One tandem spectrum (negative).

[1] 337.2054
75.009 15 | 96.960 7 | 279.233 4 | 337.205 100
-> Ion formula C16H33O5S-; adduct and structure open. This ion alone may not settle the call. Confidence 0.91.
Assigned peaks: 337.205: C16H33O5S- (precursor) | 96.960: HO4S- | 75.009: C2H3O3-
